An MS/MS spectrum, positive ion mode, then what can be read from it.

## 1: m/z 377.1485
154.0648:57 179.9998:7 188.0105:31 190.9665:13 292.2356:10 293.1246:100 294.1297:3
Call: C20H22N2NaO4+; most likely C20H22N2O4 as [M+Na]+. No structure assigned. Likely class: Isoindoles and derivatives. This ion alone may not settle the call. tR 6.1 min.
Peak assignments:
- 154.0648 C11H8N+
- 293.1246 C16H18N2NaO2+ (C4H4O2 lost)

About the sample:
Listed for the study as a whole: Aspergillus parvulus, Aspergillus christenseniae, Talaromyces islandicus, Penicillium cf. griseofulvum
MS platform: 6545 Q-TOF LC/MS
Study: Production of fungal quinones - problems and prospects MS data
